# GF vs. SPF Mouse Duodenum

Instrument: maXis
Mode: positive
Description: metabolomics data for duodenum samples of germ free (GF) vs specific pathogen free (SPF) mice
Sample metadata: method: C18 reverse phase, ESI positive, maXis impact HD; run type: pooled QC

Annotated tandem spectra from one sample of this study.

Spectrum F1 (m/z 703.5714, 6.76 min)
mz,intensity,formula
184.0730,999,C5H15NO4P+
185.0726,130,
186.0854,134,
247.2368,103,
250.9262,142,
260.0896,88,
298.8814,75,
317.0578,80,
339.2216,98,
341.0400,88,
366.1399,86,
371.1647,98,
398.9268,94,
414.9742,86,
472.1754,96,
493.2513,96,
519.2349,98,
542.0791,96,
555.9916,80,
579.3492,117,
593.1819,80,
605.0929,80,
606.5460,82,
610.1104,117,
661.1489,109,
682.7178,92,
686.5928,101,
701.0967,88,
Annotation: SM 34:1;O2, C39H79N2O6P, [M+H]+; sphingomyelin by its class-specific fragments.

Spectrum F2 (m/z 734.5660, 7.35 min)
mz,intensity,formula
124.9964,141,
126.0587,127,
138.0561,303,
145.0481,122,
184.0141,103,
184.0736,999,C5H15NO4P+
185.0753,332,
193.0174,112,
204.0860,131,C8H14NO5+
217.1325,124,
236.1340,129,
272.9035,131,
280.1060,153,
280.2623,158,C18H34NO+
309.1263,103,
321.2482,96,
377.2575,120,C22H35NO4+•
394.8439,120,
416.2751,131,
521.9427,143,
550.7217,120,
583.1736,96,
664.6279,153,
666.6190,127,
666.7474,139,
689.4345,143,
697.2597,124,
734.5657,112,precursor
Annotation: Fragments are those of a phosphatidylcholine. Mass fits PC 32:0, C40H80NO8P, as [M+H]+. Sum composition; the individual chains are not resolved.

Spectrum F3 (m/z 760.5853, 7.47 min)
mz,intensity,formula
99.0600,127,
126.0565,136,
135.0033,122,
184.0724,999,C5H15NO4P+
185.0753,150,
186.0800,166,
230.0431,106,C5H13NO7P+
233.9154,150,
242.2951,120,
284.8970,101,
287.1225,87,
311.1147,87,
420.3121,101,
451.9146,124,
464.3253,96,
495.1647,108,
545.4396,106,
621.5201,162,C35H74O6P+
623.4854,96,
625.5755,89,C39H77O5+
637.9665,113,
650.4131,98,
663.9528,131,
666.6548,91,
678.0770,110,
697.4695,115,
698.0892,120,
741.2037,103,
Annotation: Lipid: PC 34:1 (C42H82NO8P, [M+H]+). Only the total of carbons and double bonds is known.

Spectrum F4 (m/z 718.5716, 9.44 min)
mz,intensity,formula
81.0702,102,C6H9+
95.0864,110,C7H11+
97.1015,88,C7H13+
117.0922,209,
125.1454,117,
135.0980,94,
137.1372,147,
149.1321,88,C11H17+
175.1416,101,
184.0738,999,C5H15NO4P+
185.0748,134,
196.8698,133,
239.2446,107,
241.8962,99,
303.2238,96,
308.2884,85,
310.3144,104,
328.2623,105,C22H34NO+
331.1462,91,
331.2077,102,
433.3553,88,
463.3793,90,
482.3503,96,
487.3306,93,
531.6608,90,
575.5073,123,
576.5131,120,C33H71NO4P+
579.5233,112,
Annotation: Lipid: PC O-32:1 (C40H80NO7P, [M+H]+). Sum composition; the individual chains are not resolved.
